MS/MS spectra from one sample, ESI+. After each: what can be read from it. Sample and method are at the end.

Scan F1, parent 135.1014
73.0647 100 C4H9O+ (loss of C2H6O2)
74.0680 4
89.0596 24 C4H9O2+ (loss of C2H6O)
-> Composition C6H15O3+; not identified further. Class: Organooxygen compounds. It comes off at 0.0 min.

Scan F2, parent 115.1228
56.9650 19
58.0653 32 C3H8N+ (loss of C3H7N)
69.0699 2 C5H9+ (loss of CH6N2)
70.0651 3 C4H8N+ (loss of C2H7N)
71.0290 1
81.0698 1
82.0137 2
88.0756 2
98.0963 16 C6H12N+ (loss of NH3)
113.1072 6
115.1228 100 precursor
-> Composition C6H15N2+; not identified further. It comes off at 1.1 min.

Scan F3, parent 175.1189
60.0558 49
70.0651 59 C4H8N+ (loss of C2H7N3O2)
72.0806 4 C4H10N+ (loss of C2H5N3O2)
78.9969 18
106.9918 26
110.0084 3
112.0868 5 C5H10N3+ (loss of CH5NO2)
114.1024 2 C5H12N3+ (loss of CH3NO2)
116.0705 54 C5H10NO2+ from *CCCC(N)C(=O)O
125.0022 2
130.0973 24 C5H12N3O+ (loss of CH3NO)
157.1085 6 C6H13N4O+ (loss of H2O)
158.0025 14
158.0921 26 C6H12N3O2+ (loss of NH3)
159.0672 11
175.1188 100 precursor
-> Putatively Arginine (C6H14N4O2, [M+H]+): N=C(N)NCCCC(N)C(=O)O. Compound class: Carboxylic acids and derivatives. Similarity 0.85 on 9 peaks. It comes off at 1.2 min.

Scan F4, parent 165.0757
55.0544 3
56.9423 10
57.0337 13 C3H5O+ (loss of C3H8O4)
61.0285 9 C2H5O2+ (loss of C4H8O3)
69.0335 100 C4H5O+ (loss of C2H8O4)
71.0490 5 C4H7O+ (loss of C2H6O4)
72.9371 13
73.0647 9 C4H9O+ (loss of C2H4O4)
74.0235 4
74.9527 15
81.0336 11 C5H5O+ (loss of CH8O4)
82.0137 4
83.0490 31 C5H7O+ (loss of CH6O4)
84.9596 10
85.0283 32 C4H5O2+ (loss of C2H8O3)
87.0440 3
88.9526 10
90.9476 10
99.0442 20 C5H7O2+ (loss of CH6O3)
100.9321 4
111.0441 17 C6H7O2+ (loss of 3 H2O)
113.9637 13
118.9425 17
124.9563 16
129.0546 15 C6H9O3+ (loss of 2 H2O)
142.9666 19
147.0436 3
147.0653 27 C6H11O4+ (loss of H2O)
165.0763 19 precursor
-> Composition C6H13O5+; not identified further. It comes off at 1.3 min.

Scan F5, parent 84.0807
55.0545 1 C4H7+ (loss of CH3N)
56.0498 16 C3H6N+ (loss of C2H4)
56.9651 1
82.0651 6
84.0807 100 precursor
-> Composition C5H10N+; not identified further. It comes off at 1.3 min.

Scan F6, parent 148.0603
84.0443 100 C4H6NO+ (loss of CH2O2 + H2O)
85.0476 4
102.0548 19 C4H8NO2+ (loss of CH2O2)
130.0497 42 C5H8NO3+ (loss of H2O)
148.0602 6 precursor
-> C5H9NO4, seen as [M+H]+. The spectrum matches glutamic acid, NC(CCC(=O)O)C(=O)O (MSI level 2). Class: Organic acids and derivatives / Carboxylic acids and derivatives. It comes off at 1.4 min.

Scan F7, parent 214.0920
55.0181 9 C3H3O+ (loss of C3H13NO6)
57.0337 19 C3H5O+ (loss of C3H11NO6)
61.0286 5 C2H5O2+ (loss of C4H11NO5)
69.0335 22 C4H5O+ (loss of C2H11NO6)
71.0125 4 C3H3O2+ (loss of C3H13NO5)
73.0283 48 C3H5O2+ (loss of C3H11NO5)
81.0332 4 C5H5O+ (loss of CH11NO6)
85.0283 55 C4H5O2+ (loss of C2H11NO5)
87.0439 13 C4H7O2+ (loss of C2H9NO5)
97.0283 29 C5H5O2+ (loss of CH11NO5)
103.0388 8 C4H7O3+ (loss of C2H9NO4)
115.0388 82 C5H7O3+ (loss of CH9NO4)
116.0421 3
125.0231 23 C6H5O3+ (loss of H11NO4)
133.0493 100 C5H9O4+ (loss of CH7NO3)
179.0546 14 C6H11O6+ (loss of H2O + NH3)
-> C6H16NO7+; most likely C6H12O7 as [M+NH4]+. No structure assigned. It comes off at 1.5 min.
Structure candidates for C6H12O7 [M+NH4]+, most likely first: 49% Gluconic acid, O=C(O)C(O)C(O)C(O)C(O)CO | 7% 1-(dioxiran-3-yl)pentane-1,2,3,4,5-pentol, OCC(O)C(O)C(O)C(O)C1OO1 | 6% 2,3,4,4,5-pentahydroxyhexanoic acid, CC(O)C(O)(O)C(O)C(O)C(=O)O | 6% 2,3,4,4,6-pentahydroxyhexanoic acid, O=C(O)C(O)C(O)C(O)(O)CCO | 32% none of these

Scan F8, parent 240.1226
59.0493 30 C3H7O+ (loss of C9H11NO3)
60.0810 50 C3H10N+ (loss of C9H8O4)
62.9998 5
79.9438 8
95.8850 7
103.0750 8 C5H11O2+ (loss of C7H7NO2)
105.0335 100 C7H5O+ (loss of C5H13NO3)
106.0368 9
135.0439 9 C8H7O2+ (loss of C4H11NO2)
139.0392 47 C7H7O3+ (loss of C5H11NO)
163.0748 62 C10H11O2+ (loss of C2H7NO2)
164.9848 16
181.0496 42 C9H9O4+ (loss of C3H9N)
240.1233 36 precursor
-> Composition C12H18NO4+; not identified further. Class: Carboxylic acids and derivatives. It comes off at 1.6 min.
Structure candidates for C12H17NO4 [M]+, most likely first: 36% 3-(3,4-dihydroxyphenyl)-2-(trimethylazaniumyl)propanoate, C[N+](C)(C)C(Cc1ccc(O)c(O)c1)C(=O)[O-] | 64% none of these

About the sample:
The study covers: Aspergillaceae sp., Meruliaceae sp.
MS platform: Q Exactive Plus
Preparation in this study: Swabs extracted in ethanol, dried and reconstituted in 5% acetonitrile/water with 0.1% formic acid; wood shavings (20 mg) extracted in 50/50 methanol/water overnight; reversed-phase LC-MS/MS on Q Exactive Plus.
Sample: extract: ethanol swab extract; method: reverse phase LC-MS/MS, Q Exactive Plus; material: surface swab of wetted wood coupon (microbial growth)
Study: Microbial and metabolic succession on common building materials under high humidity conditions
Keywords: metabolomics, built environment, wood
